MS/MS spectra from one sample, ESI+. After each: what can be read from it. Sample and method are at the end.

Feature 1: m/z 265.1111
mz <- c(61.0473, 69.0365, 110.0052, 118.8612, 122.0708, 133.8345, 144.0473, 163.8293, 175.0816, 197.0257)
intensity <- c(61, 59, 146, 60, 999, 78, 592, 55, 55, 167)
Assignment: Composition C12H17N4OS+; not identified further. Likely class: Diazines. Estimated probability 0.97. Elutes at 1364 s.
Fragment ions: m/z 110.0052 C5H4NS+; m/z 122.0708 C6H8N3+; m/z 144.0473 C6H10NOS+

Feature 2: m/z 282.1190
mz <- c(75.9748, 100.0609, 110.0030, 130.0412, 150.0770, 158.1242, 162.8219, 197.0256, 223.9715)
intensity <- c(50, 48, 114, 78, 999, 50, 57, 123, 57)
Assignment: Composition C11H16N5O4+; not identified further. Estimated probability 0.97. Elutes at 753 s.
Fragment ions: m/z 150.0770 C6H8N5+

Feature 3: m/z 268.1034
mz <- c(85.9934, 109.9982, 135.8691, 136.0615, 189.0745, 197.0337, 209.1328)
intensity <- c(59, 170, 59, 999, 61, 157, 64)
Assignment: Likely formula C10H13N5O4 ([M+H]+, ion C10H14N5O4+). Estimated probability 0.94. Elutes at 392 s.
Chance of each structure for C10H13N5O4 [M+H]+: Adenosine, Nc1ncnc2c1ncn2C1OC(CO)C(O)C1O: 0.26; 2-(hydroxymethyl)-5-(2-imino-1H-purin-9-yl)oxolane-3,4-diol, N=c1nc2c(c[nH]1)ncn2C1OC(CO)C(O)C1O: 0.03; not listed: 0.71
Fragment ions: m/z 109.9982 C3N3O2+; m/z 136.0615 C5H6N5+

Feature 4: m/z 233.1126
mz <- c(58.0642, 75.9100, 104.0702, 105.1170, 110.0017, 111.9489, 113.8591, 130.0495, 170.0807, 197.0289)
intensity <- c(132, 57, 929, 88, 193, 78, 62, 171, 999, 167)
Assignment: Likely formula C9H16N2O5 ([M+H]+, ion C9H17N2O5+). Likely class: Carboxylic acids and derivatives. Estimated probability 0.98. Elutes at 655 s.
Chance of each structure for C9H16N2O5 [M+H]+: gamma-Glutamyl-2-aminobutyric acid, CCC(NC(=O)CCC(N)C(=O)O)C(=O)O: 0.12; not listed: 0.88
Fragment ions: m/z 58.0642 C3H8N+; m/z 104.0702 C4H10NO2+; m/z 130.0495 C5H8NO3+; m/z 170.0807 C8H12NO3+

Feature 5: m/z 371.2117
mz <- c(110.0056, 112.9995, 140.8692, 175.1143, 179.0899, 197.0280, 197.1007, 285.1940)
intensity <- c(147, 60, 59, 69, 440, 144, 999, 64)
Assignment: Composition C12H28N8NaO4+; not identified further. Estimated probability 0.97. Elutes at 1508 s.
Fragment ions: m/z 179.0899 C6H12N4NaO+; m/z 197.1007 C6H14N4NaO2+

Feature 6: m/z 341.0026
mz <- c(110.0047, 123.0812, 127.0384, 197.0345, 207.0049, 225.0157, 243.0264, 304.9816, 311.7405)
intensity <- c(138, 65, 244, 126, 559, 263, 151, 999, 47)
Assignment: Likely formula C6H14O12P2 ([M+H]+, ion C6H15O12P2+). Likely class: Organooxygen compounds. Estimated probability 0.98. Elutes at 947 s.
Chance of each structure for C6H14O12P2 [M+H]+: Fosfructose, O=P(O)(O)OCC1OC(O)(COP(=O)(O)O)C(O)C1O: 0.38; 1,6-di-O-phosphono-fructose, O=C(COP(=O)(O)O)C(O)C(O)C(O)COP(=O)(O)O: 0.14; O=P(O)(O)OCC1OC(O)C(O)C(OP(=O)(O)O)C1O: 0.09; glucose 1,6-bisphosphate, O=CC(OP(=O)(O)O)C(O)C(O)C(O)COP(=O)(O)O: 0.08; O=P(O)(O)OCC1OC(O)(CO)C(OP(=O)(O)O)C1O: 0.06; not listed: 0.25
Fragment ions: m/z 127.0384 C6H7O3+; m/z 243.0264 C6H12O8P+; m/z 304.9816 C6H11O10P2+

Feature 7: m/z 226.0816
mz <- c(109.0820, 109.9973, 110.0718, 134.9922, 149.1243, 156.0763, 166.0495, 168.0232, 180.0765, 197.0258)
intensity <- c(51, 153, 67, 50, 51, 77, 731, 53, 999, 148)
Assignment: Likely formula C9H11N3O4 ([M+H]+, ion C9H12N3O4+). Estimated probability 0.97. Elutes at 333 s.
Chance of each structure for C9H11N3O4 [M+H]+: 3-(1H-imidazol-5-yl)-2-(2-oxopropanoylamino)propanoic acid, CC(=O)C(=O)NC(Cc1cnc[nH]1)C(=O)O (in silico): 0.12; O=CCC(=O)NC(Cc1cnc[nH]1)C(=O)O (in silico): 0.05; not listed: 0.83
Fragment ions: m/z 109.9973 C3N3O2+; m/z 110.0718 C5H8N3+; m/z 156.0763 C6H10N3O2+; m/z 166.0495 C8H8NO3+; m/z 180.0765 C8H10N3O2+

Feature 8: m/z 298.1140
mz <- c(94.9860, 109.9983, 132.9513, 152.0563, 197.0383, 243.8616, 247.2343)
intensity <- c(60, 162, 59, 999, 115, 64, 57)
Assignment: Composition C11H16N5O5+; not identified further. Estimated probability 0.94. Elutes at 414 s.
Fragment ions: m/z 109.9983 C3N3O2+; m/z 152.0563 C5H6N5O+

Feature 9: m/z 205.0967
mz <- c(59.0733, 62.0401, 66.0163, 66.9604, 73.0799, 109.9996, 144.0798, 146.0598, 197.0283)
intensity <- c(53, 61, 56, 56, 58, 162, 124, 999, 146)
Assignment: Likely formula C11H12N2O2 ([M+H]+, ion C11H13N2O2+). Estimated probability 0.96. Elutes at 556 s.
Chance of each structure for C11H12N2O2 [M+H]+: Tryptophan, NC(Cc1c[nH]c2ccccc12)C(=O)O: 0.38; not listed: 0.62
Fragment ions: m/z 144.0798 C10H10N+; m/z 146.0598 C9H8NO+

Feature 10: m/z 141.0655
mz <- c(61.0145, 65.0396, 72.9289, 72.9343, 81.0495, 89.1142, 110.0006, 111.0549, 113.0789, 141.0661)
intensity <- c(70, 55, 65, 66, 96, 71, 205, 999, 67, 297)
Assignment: Likely formula C6H8N2O2 ([M+H]+, ion C6H9N2O2+). Estimated probability 0.92. Elutes at 563 s.
Fragment ions: m/z 111.0549 C5H7N2O+; m/z 141.0661 C6H9N2O2+ (precursor)

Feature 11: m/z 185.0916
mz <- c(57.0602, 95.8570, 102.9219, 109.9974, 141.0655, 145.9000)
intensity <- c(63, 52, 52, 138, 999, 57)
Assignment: Likely formula C8H12N2O3 ([M+H]+, ion C8H13N2O3+). Estimated probability 0.95. Elutes at 330 s.
Fragment ions: m/z 141.0655 C6H9N2O2+

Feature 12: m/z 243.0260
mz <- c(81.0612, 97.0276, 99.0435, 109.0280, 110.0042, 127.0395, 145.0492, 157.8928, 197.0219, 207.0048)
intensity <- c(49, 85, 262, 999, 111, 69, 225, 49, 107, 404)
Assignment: Composition C6H12O8P+; not identified further. Estimated probability 0.96. Elutes at 808 s.
Fragment ions: m/z 97.0276 C5H5O2+; m/z 99.0435 C5H7O2+; m/z 109.0280 C6H5O2+; m/z 127.0395 C6H7O3+; m/z 145.0492 C6H9O4+; m/z 207.0048 C6H8O6P+

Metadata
Source: Schizosaccharomyces pombe
Acquired on: LTQ Orbitrap Classic (Thermo Scientific)
Preparation in this study: Cell extracts analysed by HILIC (ZIC-pHILIC 150x2.1 mm, 5 um) on an LTQ Orbitrap with electrospray, positive mode, m/z 100-1000.
Sample metadata: material: cell extract
Title: MetaboLights MTBLS316 - GNPS Specific biomarkers for stochastic division patterns and starvation-induced quiescence under limited glucose levels in fission yeast
